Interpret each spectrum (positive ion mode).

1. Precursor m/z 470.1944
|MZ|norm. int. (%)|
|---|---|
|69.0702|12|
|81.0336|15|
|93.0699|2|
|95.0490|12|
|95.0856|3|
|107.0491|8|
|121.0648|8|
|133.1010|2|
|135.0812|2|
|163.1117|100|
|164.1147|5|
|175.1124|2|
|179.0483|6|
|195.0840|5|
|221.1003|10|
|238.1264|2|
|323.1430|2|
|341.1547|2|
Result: Formula C21H31N3O7S ([M+H]+), rings plus double bonds: 8. No structure assigned. Retention time: 247 s.
Peak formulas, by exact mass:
m/z 221.1003 C13H17OS+
m/z 195.0840 C11H15OS+
m/z 163.1117 C11H15O+
m/z 121.0648 C8H9O+
m/z 107.0491 C7H7O+
m/z 95.0490 C6H7O+
m/z 81.0336 C5H5O+
m/z 69.0702 C5H9+

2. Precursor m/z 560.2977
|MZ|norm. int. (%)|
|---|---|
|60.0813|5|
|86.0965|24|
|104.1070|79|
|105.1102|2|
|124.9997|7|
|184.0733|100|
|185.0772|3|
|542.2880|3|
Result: Formula C27H46NO9P ([M+H]+), rings plus double bonds: 6. No structure assigned. Retention time: 251 s.
Peak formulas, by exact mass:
m/z 184.0733 C5H15NO4P+
m/z 124.9997 C2H6O4P+
m/z 104.1070 C5H14NO+
m/z 86.0965 C5H12N+
m/z 60.0813 C3H10N+

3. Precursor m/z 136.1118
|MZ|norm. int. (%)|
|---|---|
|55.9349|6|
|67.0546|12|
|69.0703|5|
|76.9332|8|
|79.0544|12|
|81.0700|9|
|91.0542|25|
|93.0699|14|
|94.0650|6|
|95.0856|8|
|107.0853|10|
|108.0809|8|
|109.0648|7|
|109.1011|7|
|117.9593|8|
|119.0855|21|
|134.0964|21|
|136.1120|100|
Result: Composition C9H14N+; not identified further. Retention time: 267 s.
Peak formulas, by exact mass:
m/z 136.1120 precursor
m/z 119.0855 C9H11+ (NH3 lost)
m/z 109.1011 C8H13+ (HCN lost)
m/z 108.0809 C7H10N+ (C2H4 lost)
m/z 107.0853 C8H11+ (CH3N lost)
m/z 95.0856 C7H11+ (C2H3N lost)
m/z 94.0650 C6H8N+ (C3H6 lost)
m/z 93.0699 C7H9+ (C2H5N lost)
m/z 91.0542 C7H7+ (C2H7N lost)
m/z 81.0700 C6H9+ (C3H5N lost)
m/z 79.0544 C6H7+ (C3H7N lost)
m/z 69.0703 C5H9+ (C4H5N lost)
m/z 67.0546 C5H7+ (C4H7N lost)

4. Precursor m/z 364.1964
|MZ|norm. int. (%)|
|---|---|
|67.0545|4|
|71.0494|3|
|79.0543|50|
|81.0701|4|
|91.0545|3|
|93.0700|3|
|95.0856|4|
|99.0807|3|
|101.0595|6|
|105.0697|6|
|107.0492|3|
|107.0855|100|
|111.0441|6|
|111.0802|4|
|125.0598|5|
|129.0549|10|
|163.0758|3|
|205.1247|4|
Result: C16H30NO8+; most likely C16H26O8 as [M+NH4]+. No structure assigned. Class: Carboxylic acids and derivatives. Retention time: 271 s.
Peak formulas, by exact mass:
m/z 129.0549 C6H9O3+
m/z 125.0598 C7H9O2+
m/z 111.0802 C7H11O+
m/z 111.0441 C6H7O2+
m/z 107.0855 C8H11+
m/z 105.0697 C8H9+
m/z 101.0595 C5H9O2+
m/z 81.0701 C6H9+
m/z 79.0543 C6H7+
m/z 67.0545 C5H7+
Candidates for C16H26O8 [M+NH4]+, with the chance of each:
3,6,8-triacetyloxyoctyl acetate, CC(=O)OCCC(CCC(CCOC(C)=O)OC(C)=O)OC(C)=O, p=19%
[6-acetyloxy-2,5-bis(acetyloxymethyl)hexyl] acetate, CC(=O)OCC(CCC(COC(C)=O)COC(C)=O)COC(C)=O, p=8%
2,7,8-triacetyloxyoctyl acetate, CC(=O)OCC(CCCCC(COC(C)=O)OC(C)=O)OC(C)=O, p=4%
(3,5,6-triacetyloxy-2-methylheptyl) acetate, CC(=O)OCC(C)C(CC(OC(C)=O)C(C)OC(C)=O)OC(C)=O, p=4%
none of these, p=65%

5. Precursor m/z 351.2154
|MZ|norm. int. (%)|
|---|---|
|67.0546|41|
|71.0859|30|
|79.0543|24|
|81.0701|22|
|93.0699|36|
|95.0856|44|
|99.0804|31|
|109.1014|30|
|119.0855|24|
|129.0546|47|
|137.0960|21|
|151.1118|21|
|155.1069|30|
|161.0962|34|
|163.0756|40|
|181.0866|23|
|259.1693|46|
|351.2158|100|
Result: Composition C20H31O5+; not identified further. Retention time: 276 s.
Peak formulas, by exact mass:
m/z 351.2158 precursor
m/z 259.1693 C17H23O2+ (C3H8O3 lost)
m/z 181.0866 C10H13O3+
m/z 163.0756 C10H11O2+
m/z 161.0962 C11H13O+
m/z 155.1069 C9H15O2+
m/z 151.1118 C10H15O+
m/z 137.0960 C9H13O+
m/z 129.0546 C6H9O3+
m/z 119.0855 C9H11+
m/z 109.1014 C8H13+
m/z 99.0804 C6H11O+
m/z 95.0856 C7H11+
m/z 93.0699 C7H9+
m/z 81.0701 C6H9+
m/z 79.0543 C6H7+
m/z 71.0859 C5H11+
m/z 67.0546 C5H7+

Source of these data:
Organism: Mus musculus
Mass spectrometer: Q Exactive
Preparation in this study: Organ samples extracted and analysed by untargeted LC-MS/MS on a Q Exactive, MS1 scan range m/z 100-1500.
Sample: material: heart; sex: female
Project: ABX 3D Mouse Plates 22-28
